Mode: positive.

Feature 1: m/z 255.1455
large [20-100%]:
255.1455 [precursor], 158.0927 [C6H12N3O2+ loss of C5H7NO], 112.0871 [C5H10N3+ loss of C6H9NO3]
medium [5-20%]:
238.1188 [C11H16N3O3+ loss of NH3], 196.1163, 116.0708 [C5H10NO2+ loss of C6H9N3O], 70.0655 [C4H8N+ loss of C7H11N3O3]
small [0-5%]:
237.1225, 226.1190 [C10H16N3O3+ loss of CH3N], 196.0970 [C10H14NO3+ loss of CH5N3], 195.1321, 195.1130 [C10H15N2O2+ loss of CH4N2O], 194.1294, 193.1330, 192.1134 [C10H14N3O+ loss of CH5NO2], 174.0441, 151.1232 [C9H15N2+ loss of C2H4N2O3], 140.0818 [C6H10N3O+ loss of C5H9NO2], 115.0867 [C5H11N2O+ loss of C6H8N2O2], 110.0715 [C5H8N3+ loss of C6H11NO3], 100.0758 [C5H10NO+ loss of C6H9N3O2], 97.0761 [C5H9N2+ loss of C6H10N2O3], 96.0809, 86.0967, 84.0810 [C5H10N+ loss of C6H9N3O3]
C11H19N4O3+; most likely C11H18N4O3 as [M+H]+. No structure assigned. Likely class: Carboxylic acids and derivatives. Retention 0.5 min.

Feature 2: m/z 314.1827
large [20-100%]:
314.1827 [precursor], 217.1299 [C8H17N4O3+ loss of C5H7NO], 199.1192 [C8H15N4O2+ loss of C5H9NO2], 157.0974 [C7H13N2O2+ loss of C6H11N3O2], 116.0707 [C5H10NO2+ loss of C8H14N4O2], 115.0867 [C5H11N2O+ loss of C8H13N3O3], 70.0655 [C4H8N+]
medium [5-20%]:
255.1362, 182.0926 [C8H12N3O2+ loss of C5H12N2O2], 139.0869 [C7H11N2O+ loss of C6H13N3O3], 130.0976 [C5H12N3O+ loss of C8H12N2O3], 114.1028 [C5H12N3+], 112.0871 [C5H10N3+], 112.0758 [C6H10NO+], 95.0605 [C5H7N2+], 72.0812 [C4H10N+], 60.0449 [C2H6NO+]
small [0-5%]:
200.1030, 158.0814, 154.0977 [C7H12N3O+ loss of C6H12N2O3], 140.0817 [C6H10N3O+ loss of C7H14N2O3], 120.0808, 113.0711, 97.0761 [C5H9N2+], 84.0810
C13H24N5O4+; most likely C13H23N5O4 as [M+H]+. No structure assigned. Likely class: Polypeptides. Retention 0.5 min.
Ranked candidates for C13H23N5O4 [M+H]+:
  CC(=O)NC(CCCNC(=N)N)C(=O)N1CCCC1C(=O)O (in silico), p=0.21
  not listed, p=0.79

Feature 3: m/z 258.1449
large [20-100%]:
258.1452 [precursor], 241.1187 [C11H17N2O4+ loss of NH3], 240.1345 [C11H18N3O3+ loss of H2O], 129.1023 [C6H13N2O+ loss of C5H7NO3], 84.0810 [C5H10N+ loss of C6H10N2O4]
medium [5-20%]:
223.1079, 222.1240, 195.1130 [C10H15N2O2+ loss of CH5NO2], 139.0503 [C6H7N2O2+ loss of C5H13NO2], 112.0758 [C6H10NO+ loss of C5H10N2O3], 84.0446 [C4H6NO+ loss of C7H14N2O3]
small [0-5%]:
167.0456, 111.0919 [C6H11N2+ loss of C5H9NO4], 101.1075 [C5H13N2+ loss of C6H7NO4]
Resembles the [M+H]+ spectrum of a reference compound (NC(CCCCNC(=O)CCC(N)C(=O)O)C(=O)O, m/z 276.1554); the precursor differs by -H2O. That gives C11H20N3O4+. The scaffold is a hypothesis. Retention 0.6 min.

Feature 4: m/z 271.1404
large [20-100%]:
271.1404 [precursor], 212.0919 [C10H14NO4+ loss of CH5N3], 211.1079 [C10H15N2O3+ loss of CH4N2O], 174.0875 [C6H12N3O3+ loss of C5H7NO], 165.1024 [C9H13N2O+ loss of C2H6N2O3], 156.0770 [C6H10N3O2+ loss of C5H9NO2], 128.0819 [C5H10N3O+ loss of C6H9NO3], 86.0602 [C4H8NO+ loss of C7H11N3O3], 70.0655 [C4H8N+]
medium [5-20%]:
166.0864 [C9H12NO2+ loss of C2H7N3O2], 158.0926 [C6H12N3O2+ loss of C5H7NO2], 130.0976 [C5H12N3O+ loss of C6H7NO3], 126.0914 [C7H12NO+ loss of C4H7N3O3], 120.0809 [C8H10N+ loss of C3H9N3O4], 116.0707 [C5H10NO2+ loss of C6H9N3O2], 114.0551 [C5H8NO2+ loss of C6H11N3O2], 111.0554 [C5H7N2O+ loss of C6H12N2O3], 110.0714 [C5H8N3+ loss of C6H11NO4], 84.0810 [C5H10N+ loss of C6H9N3O4]
small [0-5%]:
253.1300 [C11H17N4O3+ loss of H2O], 184.0970, 129.1024 [C6H13N2O+ loss of C5H6N2O3], 98.0602, 86.0965, 84.0446, 69.0703
C11H19N4O4+; most likely C11H18N4O4 as [M+H]+. No structure assigned. Likely class: Carboxylic acids and derivatives. Retention 0.6 min.
Ranked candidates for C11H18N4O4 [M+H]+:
  N=C(N)NCCCC(=O)C(=O)N1CCCC1C(=O)O (in silico), p=0.19
  not listed, p=0.81

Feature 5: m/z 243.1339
large [20-100%]:
197.1286 [C10H17N2O2+ loss of CH2O2], 132.1020 [C6H14NO2+ loss of C5H5NO2], 86.0965 [C5H12N+ loss of C6H7NO4], 84.0446 [C4H6NO+ loss of C7H13NO3]
medium [5-20%]:
243.1338 [precursor], 141.0659, 129.0659 [C5H9N2O2+ loss of C6H10O2], 84.0809 [C5H10N+ loss of C6H9NO4]
Level 3: related to the [M+H]+ ion of Pyroglutamylvaline, CC(C)C(NC(=O)C1CCC(=O)N1)C(=O)O, with +CH2 (+14.0157 Da). That gives C11H18N2O4 ([M+H]+). Likely change: one more CH2 (methylated form or homolog). Treat the relationship as a lead only. Retention 0.6 min.

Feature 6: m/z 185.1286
large [20-100%]:
185.1287 [precursor], 157.0762, 153.1024 [C8H13N2O+ loss of CH4O], 86.0966 [C5H12N+ loss of C4H5NO2]
medium [5-20%]:
130.0653, 125.1075 [C7H13N2+ loss of C2H4O2], 84.0810 [C5H10N+ loss of C4H7NO2], 72.0811 [C4H10N+ loss of C5H7NO2]
small [0-5%]:
99.0918, 82.0653 [C5H8N+ loss of C4H9NO2], 70.0655 [C4H8N+ loss of C5H9NO2]
The ion is C9H17N2O2+. Retention 0.6 min.

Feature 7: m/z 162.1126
large [20-100%]:
162.1127 [precursor], 103.0391 [C4H7O3+ loss of C3H9N], 60.0813 [C3H10N+ loss of C4H6O3]
medium [5-20%]:
102.0915 [C5H12NO+ loss of C2H4O2], 85.0286 [C4H5O2+ loss of C3H11NO]
The ion is C7H16NO3+. Retention 0.3 min.

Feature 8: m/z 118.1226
large [20-100%]:
118.1227 [precursor], 100.1122 [C6H14N+ loss of H2O]
medium [5-20%]:
74.0968 [C4H12N+ loss of C2H4O], 72.0812 [C4H10N+ loss of C2H6O]
small [0-5%]:
58.0656
C6H16NO+; most likely C6H15NO as [M+H]+. No structure assigned. Retention 0.3 min.
Ranked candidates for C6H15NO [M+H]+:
  N,N-Diethylethanolamine, CCN(CC)CCO, p=0.37
  3-(ethylamino)butan-2-ol, CCNC(C)C(C)O, p=0.07
  not listed, p=0.56

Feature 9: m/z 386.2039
large [20-100%]:
186.1239 [C8H16N3O2+], 173.0923 [C7H13N2O3+], 70.0655 [C4H8N+]
medium [5-20%]:
214.1187 [C9H16N3O3+ loss of C7H12N2O3], 169.0974 [C8H13N2O2+], 141.1023 [C7H13N2O+], 72.0811 [C4H10N+]
small [0-5%]:
127.0867 [C6H11N2O+]
C16H28N5O6+; most likely C16H27N5O6 as [M+H]+. No structure assigned. Retention 0.5 min.
Ranked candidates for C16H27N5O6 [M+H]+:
  CC(C)C(NC(=O)C(N)CC(N)=O)C(=O)N1CCCC1C(=O)NCC(=O)O (in silico), p=0.22
  not listed, p=0.78

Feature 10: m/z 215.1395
large [20-100%]:
215.1395 [precursor], 70.0655 [C4H8N+ pyrrolinium (proline/pyrrolidine immonium)]
medium [5-20%]:
116.0707 [C5H10NO2+ (piece *NC(C(=O)O)C(C)C)], 72.0811 [C4H10N+ valine immonium]
small [0-5%]:
118.0863 [C5H12NO2+ (piece *NC(C(=O)O)C(C)C)]
Putatively H-Pro-Val-OH (C10H18N2O3, [M+H]+): CC(C)C(NC(=O)C1CCCN1)C(=O)O. Belongs to Organic acids and derivatives / Carboxylic acids and derivatives. Retention 0.4 min.

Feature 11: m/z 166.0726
large [20-100%]:
166.0725 [precursor]
medium [5-20%]:
149.0460 [C6H5N4O+ loss of NH3]
small [0-5%]:
153.0407, 142.0612, 128.0456, 124.0506 [C5H6N3O+ loss of CH2N2], 123.0666 [C5H7N4+ loss of HNCO], 110.0350 [C4H4N3O+ loss of C2H4N2]
C6H8N5O+; most likely C6H7N5O as [M+H]+. No structure assigned. Likely class: Imidazopyrimidines. Retention 0.4 min.
Ranked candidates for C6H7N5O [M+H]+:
  2-(methylamino)-1,7-dihydropurin-6-one, CNc1nc2nc[nH]c2c(=O)[nH]1, p=0.38
  1-Methylguanine, Cn1c(N)nc2nc[nH]c2c1=O, p=0.05
  not listed, p=0.57

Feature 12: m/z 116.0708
large [20-100%]:
116.0707 [precursor], 70.0655 [C4H8N+ loss of CH2O2]
small [0-5%]:
98.0602 [C5H8NO+ loss of H2O], 72.0811 [C4H10N+ loss of CO2], 71.0495, 55.0548
The ion is C5H10NO2+. Likely class: Carboxylic acids and derivatives. Retention 0.5 min.

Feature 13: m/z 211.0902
large [20-100%]:
211.0903 [precursor], 193.0796 [C10H13N2S+ loss of H2O]
medium [5-20%]:
152.0708, 84.0810 [C5H10N+ loss of C5H5NOS]
small [0-5%]:
193.1333, 69.0703 [C5H9+ loss of C5H6N2OS]
Ion formula probably C10H15N2OS+. Retention 0.6 min.

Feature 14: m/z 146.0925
large [20-100%]:
146.0925 [precursor], 104.0707 [C4H10NO2+ loss of CH2N2], 87.0442 [C4H7O2+ (piece *CCCC(=O)O)], 86.0602 [C4H8NO+ loss of CH4N2O]
medium [5-20%]:
128.0819 [C5H10N3O+ loss of H2O], 111.0554 [C5H7N2O+ loss of H2O + NH3], 60.0561
small [0-5%]:
129.0659 [C5H9N2O2+ loss of NH3], 60.0813 [C3H10N+ loss of C2H2N2O2]
4-guanidinobutanoic acid, C5H11N3O2, [M+H]+, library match (level 2). SMILES N=C(N)NCCCC(=O)O No standard was run, so an isomer is possible. Compound class: Organic acids and derivatives / Carboxylic acids and derivatives. Retention 0.3 min.

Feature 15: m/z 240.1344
large [20-100%]:
240.1343 [precursor], 129.1023 [C6H13N2O+ loss of C5H5NO2], 84.0810 [C5H10N+ loss of C6H8N2O3]
medium [5-20%]:
222.1237 [C11H16N3O2+ loss of H2O], 84.0446 [C4H6NO+ loss of C7H12N2O2]
small [0-5%]:
205.0970, 139.0867, 111.0918
The ion is C11H18N3O3+. Likely class: Carboxylic acids and derivatives. Retention 0.6 min.

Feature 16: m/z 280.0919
large [20-100%]:
280.0922 [precursor], 221.0190 [C5H11NaO6P+ (piece *CCOP(=O)([O-])OCC(O)CO)], 134.0327, 104.1072 [C5H14NO+ choline]
medium [5-20%]:
86.0967 [C5H12N+ loss of C3H8NaO6P]
small [0-5%]:
169.0475, 80.9482
[M+Na]+ of C8H20NO6P: Glycero-3-phosphocholine, C[N+](C)(C)CCOP(=O)([O-])OCC(O)CO. Likely class: Glycerophospholipids. Retention 0.3 min.
Ranked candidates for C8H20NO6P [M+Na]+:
  Glycero-3-phosphocholine, C[N+](C)(C)CCOP(=O)([O-])OCC(O)CO, p=0.96
  not listed, p=0.04

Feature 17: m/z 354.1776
large [20-100%]:
354.1778 [precursor], 336.1670 [C15H22N5O4+ loss of H2O], 129.1023 [C6H13N2O+], 112.0758 [C6H10NO+], 84.0810 [C5H10N+]
medium [5-20%]:
337.1508 [C15H21N4O5+ loss of NH3], 319.1405 [C15H19N4O4+ loss of H2O + NH3], 194.1289 [C10H16N3O+ loss of C5H8N2O4], 111.0918 [C6H11N2+], 86.0966 [C5H12N+], 70.0655 [C4H8N+]
small [0-5%]:
291.1454 [C14H19N4O3+ loss of CH5NO2], 84.0446, 72.0811
The ion is C15H24N5O5+. Retention 0.6 min.

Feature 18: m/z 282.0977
large [20-100%]:
282.0980 [precursor], 265.0711 [C13H13O6+ loss of NH3], 264.0872 [C13H14NO5+ loss of H2O], 218.0815 [C12H12NO3+ loss of CH2O2 + H2O]
medium [5-20%]:
246.0765 [C13H12NO4+ loss of 2 H2O], 237.0394 [C11H9O6+ loss of C2H7N], 221.0811 [C12H13O4+ loss of CH3NO2], 220.0967 [C12H14NO3+ loss of CH2O3], 190.0866 [C11H12NO2+ loss of C2H4O4], 150.0777, 136.0619, 129.1024, 128.0708 [C6H10NO2+ loss of C7H6O4], 110.0714, 86.0966 [C5H12N+ loss of C8H4O6], 84.0810 [C5H10N+ loss of C8H6O6], 70.0648 [C4H8N+]
small [0-5%]:
238.1076 [C12H16NO4+ loss of CO2], 236.0925 [C12H14NO4+ loss of CH2O2], 219.0651 [C12H11O4+ loss of CH5NO2], 156.0768, 136.0756, 116.0707, 84.0438 [C4H6NO+ loss of C9H10O5]
The ion is C13H16NO6+. Retention 0.4 min.

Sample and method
Study organism: Bacteria
Instrument: Q Exactive
Treatment: iron added
Strain: JB182
Study: Cheese culture extracts 20190516
